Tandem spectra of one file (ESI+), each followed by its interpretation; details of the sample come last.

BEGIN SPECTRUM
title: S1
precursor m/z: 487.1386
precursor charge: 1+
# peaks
107.0490 = 6 C7H7O+
123.0439 = 100 C7H7O2+
137.0232 = 10 C7H5O3+
185.0595 = 6 C12H9O2+
213.0543 = 11 C13H9O3+
231.0649 = 90 C13H11O4+
232.0676 = 7
243.0645 = 14 C14H11O4+
255.0648 = 29 C15H11O4+
267.0646 = 21 C16H11O4+
359.0893 = 9 C22H15O5+ (loss of C6H8O3)
363.0843 = 5 C21H15O6+ (loss of C7H8O2)
364.0922 = 8
377.1012 = 8 C22H17O6+ (loss of C6H6O2)
END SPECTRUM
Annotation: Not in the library, but it fragments like a known compound (Oc1ccc(C2Oc3cc(O)ccc3C3C(c4cc(O)cc(O)c4)c4c(O)cc(O)cc4C23)cc1) offset by +15.9949 = +O. Likely C28H22O8, observed as [M+H]+. The scaffold is a hypothesis. Eluted at 9.8 min.

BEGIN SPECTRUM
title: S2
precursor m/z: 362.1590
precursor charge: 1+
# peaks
107.0490 = 28 C7H7O+
123.0439 = 80 C7H7O2+
124.0473 = 2
133.0649 = 5 C9H9O+
149.0595 = 27 C9H9O2+
189.0912 = 10 C12H13O2+ (loss of C7H11NO4)
191.0700 = 100 C11H11O3+ (loss of C8H13NO3)
192.0739 = 4
205.0859 = 20 C12H13O3+ (loss of C7H11NO3)
217.0857 = 44 C13H13O3+ (loss of C6H11NO3)
299.1272 = 65 C18H19O4+ (loss of CH5NO2)
300.1317 = 6
327.1222 = 38 C19H19O5+ (loss of H2O + NH3)
328.1248 = 5
END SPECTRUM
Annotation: C19H24NO6+; most likely C19H20O6 as [M+NH4]+. No structure assigned. Eluted at 9.8 min.

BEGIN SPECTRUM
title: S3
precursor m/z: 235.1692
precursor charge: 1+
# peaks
81.0697 = 30 C6H9+ (loss of C9H14O2)
89.0597 = 39
95.0854 = 14 C7H11+ (loss of C8H12O2)
107.0490 = 100 C7H7O+ (loss of C8H16O)
133.0646 = 12 C9H9O+ (loss of C6H14O)
133.1008 = 22 C10H13+ (loss of C5H10O2)
155.0703 = 33
157.1013 = 32 C12H13+ (loss of C3H10O2)
173.0806 = 33
175.1484 = 59 C13H19+ (loss of C2H4O2)
185.0963 = 41
203.1066 = 12
217.1061 = 73
235.1695 = 42 C15H23O2+ precursor
END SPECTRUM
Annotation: Ion formula C15H23O2+; adduct and structure open. Eluted at 9.8 min.

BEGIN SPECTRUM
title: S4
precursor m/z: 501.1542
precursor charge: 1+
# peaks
107.0489 = 100 C7H7O+
119.0489 = 6 C8H7O+
123.0438 = 40 C7H7O2+
147.0434 = 14 C9H7O2+
215.0699 = 9 C13H11O3+
227.0701 = 7 C14H11O3+
239.0695 = 22 C15H11O3+
255.0640 = 9 C15H11O4+
257.0810 = 6 C15H13O4+
267.0638 = 9 C16H11O4+
279.0644 = 12 C17H11O4+
281.0807 = 6 C17H13O4+
293.0808 = 7 C18H13O4+
295.0596 = 8 C17H11O5+
END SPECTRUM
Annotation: C29H25O8+; most likely C29H24O8 as [M+H]+. No structure assigned. Eluted at 9.9 min.

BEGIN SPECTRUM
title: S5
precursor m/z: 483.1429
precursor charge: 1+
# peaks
106.9799 = 7
107.0492 = 100 C7H7O+
114.9451 = 6
123.0438 = 11 C7H7O2+
151.0385 = 9 C8H7O3+
267.0644 = 9 C16H11O4+
278.7284 = 7
279.0658 = 34 C17H11O4+
283.8701 = 7
345.0748 = 9 C21H13O5+ (loss of C8H10O2)
END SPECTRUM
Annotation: Ion formula C29H23O7+; adduct and structure open. This ion alone may not settle the call. Eluted at 9.9 min.

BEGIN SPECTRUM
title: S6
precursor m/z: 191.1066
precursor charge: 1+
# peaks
57.0701 = 17 C4H9+ (loss of C8H6O2)
59.0493 = 100 C3H7O+ (loss of C9H8O)
73.0647 = 12 C4H9O+ (loss of C8H6O)
101.0596 = 17 C5H9O2+ (loss of C7H6)
107.0490 = 31 C7H7O+ (loss of C5H8O)
108.9042 = 8
133.0646 = 33 C9H9O+ (loss of C3H6O)
145.0646 = 5 C10H9O+ (loss of C2H6O)
147.0801 = 17 C10H11O+ (loss of C2H4O)
149.0232 = 32
149.9306 = 7
150.0267 = 9
173.0962 = 7 C12H13O+ (loss of H2O)
191.1060 = 5 C12H15O2+ precursor
END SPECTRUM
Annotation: Ion formula C12H15O2+; adduct and structure open. Eluted at 9.9 min.

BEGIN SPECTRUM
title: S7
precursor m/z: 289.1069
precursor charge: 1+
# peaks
107.0490 = 34 C7H7O+ (loss of C9H10O4)
119.0491 = 10 C8H7O+ (loss of C8H10O4)
123.0439 = 22 C7H7O2+ (loss of C9H10O3)
125.0595 = 6 C7H9O2+ (loss of C9H8O3)
133.0646 = 8 C9H9O+ (loss of C7H8O4)
137.0596 = 100 C8H9O2+ (loss of C8H8O3)
139.0388 = 8 C7H7O3+ (loss of C9H10O2)
147.0439 = 9 C9H7O2+ (loss of C7H10O3)
149.0595 = 7 C9H9O2+ (loss of C7H8O3)
151.0389 = 26 C8H7O3+ (loss of C8H10O2)
153.0546 = 12 C8H9O3+ (loss of C8H8O2)
179.0339 = 11 C9H7O4+ (loss of C7H10O)
243.1014 = 12 C15H15O3+ (loss of CH2O2)
271.0596 = 16
END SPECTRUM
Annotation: C16H17O5+; most likely C16H16O5 as [M+H]+. No structure assigned. Eluted at 9.9 min.

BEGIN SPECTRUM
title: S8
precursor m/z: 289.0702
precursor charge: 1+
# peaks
107.0490 = 30 C7H7O+ (loss of C8H6O5)
119.0490 = 8 C8H7O+ (loss of C7H6O5)
123.0439 = 25 C7H7O2+ (loss of C8H6O4)
127.0387 = 7 C6H7O3+ (loss of C9H6O3)
137.0596 = 100 C8H9O2+ (loss of C7H4O4)
139.0387 = 11 C7H7O3+ (loss of C8H6O3)
147.0438 = 8 C9H7O2+ (loss of C6H6O4)
151.0389 = 28 C8H7O3+ (loss of C7H6O3)
153.0545 = 12 C8H9O3+ (loss of C7H4O3)
163.0389 = 12 C9H7O3+ (loss of C6H6O3)
179.0337 = 19 C9H7O4+ (loss of C6H6O2)
243.1015 = 9
271.0598 = 30 C15H11O5+ (loss of H2O)
289.0696 = 13 C15H13O6+ precursor
END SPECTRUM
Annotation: C15H13O6+; most likely C15H12O6 as [M+H]+. No structure assigned. Eluted at 9.9 min.
Structure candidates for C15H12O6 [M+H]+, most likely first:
- Dalbergioidin, O=C1c2c(O)cc(O)cc2OCC1c1ccc(O)cc1O: 0.06
- O=C1c2cc(O)cc(O)c2OCC1c1ccc(O)c(O)c1: 0.05
- 3',4',5,7-Tetrahydroxyisoflavanone, O=C1c2c(O)cc(O)cc2OCC1c1ccc(O)c(O)c1: 0.04
- CC1(c2ccc(O)c(O)c2)Oc2cc(O)cc(O)c2C1=O: 0.03
- other: 0.82

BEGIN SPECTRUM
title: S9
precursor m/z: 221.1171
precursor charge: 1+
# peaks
87.0440 = 11 C4H7O2+ (loss of C9H10O)
107.0491 = 90 C7H7O+ (loss of C6H10O2)
121.0279 = 5 C7H5O2+ (loss of C6H12O)
121.0648 = 10 C8H9O+ (loss of C5H8O2)
123.0438 = 5 C7H7O2+ (loss of C6H10O)
133.0647 = 100 C9H9O+ (loss of C4H8O2)
147.0810 = 3
149.0957 = 5 C10H13O+ (loss of C3H4O2)
157.0642 = 5 C11H9O+ (loss of C2H8O2)
157.1010 = 3
159.0804 = 4 C11H11O+ (loss of C2H6O2)
177.0913 = 9 C11H13O2+ (loss of C2H4O)
185.0958 = 25 C13H13O+ (loss of 2 H2O)
203.1063 = 3
END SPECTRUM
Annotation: Ion formula C13H17O3+; adduct and structure open. Eluted at 9.9 min.

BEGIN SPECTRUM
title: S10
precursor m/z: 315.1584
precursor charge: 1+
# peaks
107.0490 = 100 C7H7O+
108.0523 = 4
121.0283 = 40 C7H5O2+ (loss of C12H18O2)
123.0439 = 15 C7H7O2+ (loss of C12H16O2)
133.0647 = 32 C9H9O+ (loss of C10H14O3)
145.0646 = 2
157.0647 = 4
159.0803 = 27 C11H11O+ (loss of C8H12O3)
160.0838 = 2
161.0959 = 7 C11H13O+ (loss of C8H10O3)
185.0959 = 16 C13H13O+ (loss of C6H10O3)
191.1065 = 7 C12H15O2+ (loss of C7H8O2)
203.1062 = 2
279.1376 = 8 C19H19O2+ (loss of 2 H2O)
END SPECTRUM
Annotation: Ion formula C19H23O4+; adduct and structure open. Eluted at 9.9 min.

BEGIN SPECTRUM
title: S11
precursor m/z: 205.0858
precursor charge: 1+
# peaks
57.0701 = 8 C4H9+ (loss of C8H4O3)
87.0440 = 64 C4H7O2+ (loss of C8H6O)
107.0491 = 8 C7H7O+ (loss of C5H6O2)
113.8984 = 6
121.0288 = 6 C7H5O2+ (loss of C5H8O)
135.0437 = 80 C8H7O2+ (loss of C4H6O)
145.0655 = 10 C10H9O+ (loss of C2H4O2)
147.0809 = 8 C10H11O+ (loss of C2H2O2)
149.0232 = 100 C8H5O3+ (loss of C4H8)
159.0800 = 12 C11H11O+ (loss of CH2O2)
163.0755 = 8 C10H11O2+ (loss of C2H2O)
187.1124 = 7
197.8210 = 7
205.0865 = 11 C12H13O3+ precursor
END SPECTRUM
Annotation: Ion formula C12H13O3+; adduct and structure open. Class: Benzodioxoles. Eluted at 9.9 min.

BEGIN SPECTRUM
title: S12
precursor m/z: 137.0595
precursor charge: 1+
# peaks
73.0646 = 10
74.0681 = 14
79.0541 = 8 C6H7+ (loss of C2H2O2)
81.0333 = 2 C5H5O+ (loss of C3H4O)
81.0697 = 8 C6H9+ (loss of C2O2)
90.0627 = 2
91.0540 = 2 C7H7+ (loss of CH2O2)
95.0489 = 2 C6H7O+ (loss of C2H2O)
95.0854 = 5
107.0490 = 40 C7H7O+ (loss of CH2O)
109.0645 = 5 C7H9O+ (loss of CO)
123.0436 = 5 C7H7O2+ (loss of CH2)
125.0596 = 8
137.0595 = 100 C8H9O2+ precursor
END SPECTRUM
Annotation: Ion formula C8H9O2+; adduct and structure open. Eluted at 10.0 min.

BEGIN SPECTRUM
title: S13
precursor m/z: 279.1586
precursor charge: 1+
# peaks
57.0701 = 9 C4H9+
107.0489 = 10 C7H7O+ (loss of C9H16O3)
133.0647 = 7 C9H9O+ (loss of C7H14O3)
149.0231 = 100 C8H5O3+ (loss of C8H18O)
150.0265 = 5
159.0803 = 6 C11H11O+ (loss of C5H12O3)
185.0957 = 9 C13H13O+ (loss of C3H10O3)
END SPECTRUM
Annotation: C16H23O4+; most likely C16H22O4 as [M+H]+. No structure assigned. Class: Benzene and substituted derivatives. Eluted at 10.0 min.
Structure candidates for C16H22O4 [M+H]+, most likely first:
- Dibutyl phthalate, CCCCOC(=O)c1ccccc1C(=O)OCCCC: 0.30
- Diisobutyl phthalate, CC(C)COC(=O)c1ccccc1C(=O)OCC(C)C: 0.11
- other: 0.59

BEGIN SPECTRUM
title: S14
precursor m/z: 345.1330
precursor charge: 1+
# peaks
75.0260 = 35
107.0490 = 100 C7H7O+
121.0643 = 15 C8H9O+
123.0439 = 45 C7H7O2+
133.0645 = 20 C9H9O+
135.0438 = 13 C8H7O2+
137.0595 = 14 C8H9O2+
147.0802 = 45 C10H11O+ (loss of C9H10O5)
149.0594 = 15 C9H9O2+ (loss of C10H12O4)
189.0913 = 10 C12H13O2+ (loss of C7H8O4)
191.0699 = 34 C11H11O3+ (loss of C8H10O3)
217.0860 = 18 C13H13O3+ (loss of C6H8O3)
286.2192 = 24
299.1270 = 36 C18H19O4+ (loss of CH2O2)
END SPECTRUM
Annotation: Ion formula C19H21O6+; adduct and structure open. Eluted at 10.0 min.

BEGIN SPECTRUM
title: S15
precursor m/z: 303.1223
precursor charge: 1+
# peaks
75.0259 = 2
123.0439 = 100 C7H7O2+ (loss of C10H12O3)
124.0474 = 4
133.0652 = 4
137.0593 = 6 C8H9O2+ (loss of C9H10O3)
139.0753 = 3
149.0596 = 6 C9H9O2+ (loss of C8H10O3)
161.0598 = 5 C10H9O2+ (loss of C7H10O3)
162.0670 = 3
165.0910 = 3
167.0701 = 71 C9H11O3+ (loss of C8H8O2)
168.0739 = 3
193.0853 = 10 C11H13O3+ (loss of C6H6O2)
286.2195 = 3
END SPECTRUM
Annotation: C17H19O5+; most likely C17H18O5 as [M+H]+. No structure assigned. Class: Isoflavonoids. Eluted at 10.0 min.
Structure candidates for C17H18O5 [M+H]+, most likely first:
- COc1ccc(C2COc3cc(O)ccc3C2)c(OC)c1O: 0.35
- 3-(2-Hydroxy-3,4-dimethoxyphenyl)-7-chromanol, COc1ccc(C2COc3cc(O)ccc3C2)c(O)c1OC: 0.14
- Sphaerosin, COc1c(O)ccc(C2COc3cc(O)ccc3C2)c1OC: 0.07
- COc1cc(C2COc3cc(O)ccc3C2)cc(O)c1OC: 0.05
- COc1cc(OC)c(C2COc3cc(O)ccc3C2)cc1O (in silico): 0.03
- other: 0.36

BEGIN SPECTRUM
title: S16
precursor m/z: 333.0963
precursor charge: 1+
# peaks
107.0490 = 100 C7H7O+
108.0524 = 10
123.0439 = 32 C7H7O2+
133.0646 = 30 C9H9O+
134.0681 = 4
147.0803 = 12 C10H11O+ (loss of C7H6O6)
149.0596 = 6 C9H9O2+ (loss of C8H8O5)
151.0389 = 13 C8H7O3+ (loss of C9H10O4)
167.0699 = 7 C9H11O3+ (loss of C8H6O4)
177.0914 = 6 C11H13O2+ (loss of C6H4O5)
179.0332 = 7 C9H7O4+ (loss of C8H10O3)
179.0698 = 11 C10H11O3+ (loss of C7H6O4)
185.0963 = 5 C13H13O+ (loss of C4H4O6)
315.0857 = 12 C17H15O6+ (loss of H2O)
END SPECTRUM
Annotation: C17H17O7+; most likely C17H16O7 as [M+H]+. No structure assigned. Eluted at 10.1 min.

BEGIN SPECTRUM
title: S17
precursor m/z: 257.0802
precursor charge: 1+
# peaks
117.0334 = 2 C8H5O+ (loss of C7H8O3)
119.0489 = 4 C8H7O+ (loss of C7H6O3)
123.0440 = 10 C7H7O2+ (loss of C8H6O2)
137.0232 = 97 C7H5O3+ (loss of C8H8O)
138.0266 = 4
147.0439 = 57 C9H7O2+ (loss of C6H6O2)
148.0475 = 3
163.0390 = 4 C9H7O3+ (loss of C6H6O)
211.0751 = 14 C14H11O2+ (loss of CH2O2)
239.0700 = 15 C15H11O3+ (loss of H2O)
242.0570 = 5
257.0804 = 100 C15H13O4+ precursor
END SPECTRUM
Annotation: Neutral formula C15H12O4 ([M+H]+); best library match isoliquiritigenin, SMILES O=C(C=Cc1ccc(O)cc1)c1ccc(O)cc1O. The spectrum does not separate it from Liquiritigenin (O=C1CC(c2ccc(O)cc2)Oc2cc(O)ccc21). Belongs to Linear 1,3-diarylpropanoids. Eluted at 10.1 min.

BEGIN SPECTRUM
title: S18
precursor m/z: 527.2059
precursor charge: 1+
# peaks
107.0491 = 37 C7H7O+
123.0439 = 27 C7H7O2+
131.0491 = 21 C9H7O+
137.0596 = 100 C8H9O2+
138.0629 = 4
149.0597 = 5 C9H9O2+
161.0597 = 6 C10H9O2+
163.0750 = 4
255.1014 = 30 C16H15O3+
267.1015 = 14 C17H15O3+
271.0969 = 2
285.1117 = 67 C17H17O4+
286.1152 = 4
END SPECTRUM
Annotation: Ion formula C32H31O7+; adduct and structure open. Class: Isoflavonoids. Eluted at 10.1 min.

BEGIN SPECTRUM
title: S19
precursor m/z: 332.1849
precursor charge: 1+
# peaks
107.0491 = 100 C7H7O+
108.0523 = 5
121.0646 = 9 C8H9O+
123.0439 = 22 C7H7O2+
133.0647 = 28 C9H9O+ (loss of C10H17NO3)
147.0803 = 11 C10H11O+ (loss of C9H15NO3)
149.0597 = 6 C9H9O2+ (loss of C10H17NO2)
151.0388 = 7 C8H7O3+ (loss of C11H19NO)
159.0803 = 6 C11H11O+ (loss of C8H15NO3)
161.0957 = 6 C11H13O+ (loss of C8H13NO3)
177.0910 = 5 C11H13O2+ (loss of C8H13NO2)
179.0704 = 5 C10H11O3+ (loss of C9H15NO)
185.0961 = 5 C13H13O+ (loss of C6H13NO3)
315.0858 = 7
END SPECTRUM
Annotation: C19H26NO4+; most likely C19H22O4 as [M+NH4]+. No structure assigned. Eluted at 10.1 min.
Structure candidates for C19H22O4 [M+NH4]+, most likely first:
- 7-(3,4-dihydroxyphenyl)-1-(4-hydroxyphenyl)heptan-3-one, O=C(CCCCc1ccc(O)c(O)c1)CCc1ccc(O)cc1: 0.12
- Oc1ccc(C=CCCC(O)CCc2ccc(O)c(O)c2)cc1: 0.11
- other: 0.77

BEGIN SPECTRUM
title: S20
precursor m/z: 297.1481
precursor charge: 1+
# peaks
85.0648 = 6 C5H9O+
107.0490 = 100 C7H7O+ (loss of C12H14O2)
121.0283 = 38 C7H5O2+ (loss of C12H16O)
123.0439 = 17 C7H7O2+ (loss of C12H14O)
133.0647 = 45 C9H9O+ (loss of C10H12O2)
137.0234 = 7 C7H5O3+ (loss of C12H16)
147.0440 = 6 C9H7O2+ (loss of C10H14O)
147.0800 = 4 C10H11O+ (loss of C9H10O2)
159.0804 = 23 C11H11O+ (loss of C8H10O2)
161.0957 = 7 C11H13O+ (loss of C8H8O2)
185.0960 = 12 C13H13O+ (loss of C6H8O2)
191.1070 = 5 C12H15O2+ (loss of C7H6O)
257.0804 = 31
279.1377 = 5 C19H19O2+ (loss of H2O)
END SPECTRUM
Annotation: C19H21O3+; most likely C19H20O3 as [M+H]+. No structure assigned. Eluted at 10.1 min.

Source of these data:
The study covers: Aspergillaceae sp., Meruliaceae sp.
Instrument: Q Exactive Plus
Preparation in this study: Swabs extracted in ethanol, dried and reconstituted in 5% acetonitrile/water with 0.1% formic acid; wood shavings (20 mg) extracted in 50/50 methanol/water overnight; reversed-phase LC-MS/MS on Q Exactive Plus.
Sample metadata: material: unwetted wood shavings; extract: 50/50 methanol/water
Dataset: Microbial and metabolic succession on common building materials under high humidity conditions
Tags: metabolomics, built environment, wood
Accession: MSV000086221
